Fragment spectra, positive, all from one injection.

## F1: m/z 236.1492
67.0544:8[C5H7+ loss of C5H15NO5] 109.1011:26[C8H13+ loss of C2H9NO5] 112.0780:3 113.0598:5[C6H9O2+ loss of C4H13NO3] 155.1068:89[C9H15O2+ loss of CH7NO3] 173.1175:100[C9H17O3+ loss of CH5NO2] 201.1120:36[C10H17O4+ loss of H2O + NH3] 219.1243:7 220.0991:3
Annotation: Composition C10H22NO5+; not identified further. RT 8.9 min. Collision energy 30.

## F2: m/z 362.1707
84.0812:4[C5H10N+] 86.0968:2[C5H12N+] 190.0739:3[C10H10N2O2+•] 191.0820:2[C10H11N2O2+ loss of C8H13NO3] 257.1282:3[C15H17N2O2+ loss of C3H7NO3] 262.1548:1[C14H20N3O2+ loss of C4H4O3] 274.1552:5[C15H20N3O2+ loss of C3H4O3] 275.1391:9[C15H19N2O3+ loss of C3H5NO2] 276.1714:2[C15H22N3O2+ loss of C3H2O3] 300.1717:2[C17H22N3O2+ loss of CH2O3] 317.1488:3[C17H21N2O4+ loss of CH3NO] 320.1606:16[C16H22N3O4+ loss of C2H2O] 344.1594:2 362.1708:100[C18H24N3O5+ precursor]
Annotation: Likely formula C18H23N3O5 ([M+H]+, ion C18H24N3O5+). RT 8.8 min. Collision energy 30.

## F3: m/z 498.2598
70.0649:3 72.0808:13 86.0967:3 145.0285:16[C9H5O2+] 177.0547:81[C10H9O3+] 233.1287:3 234.1124:41[C13H16NO3+] 248.1288:3 251.1403:3 304.2021:8 305.1870:7[C17H25N2O3+ loss of C10H11NO3] 322.2126:43[C17H28N3O3+ loss of C10H8O3] 481.2354:3 498.2603:100[C27H36N3O6+ precursor]
Annotation: [M+H]+ of C27H35N3O6. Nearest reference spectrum Di-feruloyl-spermidine, COc1cc(C=CC(=O)NCCCCNCCCNC(=O)C=Cc2ccc(O)c(OC)c2)ccc1O; the fit is partial, so an isomer is as likely. RT 8.9 min. Collision energy 30.

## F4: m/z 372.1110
55.0182:30[C3H3O+] 70.0653:3 72.0807:4[C4H10N+] 86.0969:9[C5H12N+] 130.0498:5[C5H8NO3+] 149.0598:4 177.0548:36[C10H9O3+ loss of C6H13NO4S] 209.0809:100[C11H13O4+ loss of C5H9NO3S] 241.0528:6[C11H13O4S+ loss of C5H9NO3]
Annotation: Composition C16H22NO7S+; not identified further. RT 8.8 min. Collision energy 30.

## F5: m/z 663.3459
70.0654:14[C4H8N+] 72.0808:19[C4H10N+] 86.0969:89[C5H12N+] 120.0807:33[C8H10N+] 143.1181:16[C7H15N2O+] 172.0720:13[C6H10N3O3+] 319.1407:16 384.2230:17[C16H34NO9+] 394.1709:15 424.2223:14 560.3210:9 571.2895:10[C28H39N6O7+ loss of C2H8N2O2] 588.3137:14[C28H42N7O7+ loss of C2H5NO2] 663.3486:100[C30H47N8O9+ precursor]
Annotation: Likely formula C30H46N8O9 ([M+H]+, ion C30H47N8O9+). Likely class: Polypeptides. RT 8.9 min. Collision energy 30.

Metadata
Acquired on: Thermo Q Exactive Orbitrap
Study design: Mouse intestinal contents were profiled by untargeted metabolomics to see how enterotoxigenic Bacteroides fragilis and its toxin BFT change the gut metabolome.
Run details: run type: pooled QC; chromatography: Reversed phase; Thermo Hypersil GOLD aQ (100 x 2.1mm,1.9um); material: Feces
Study: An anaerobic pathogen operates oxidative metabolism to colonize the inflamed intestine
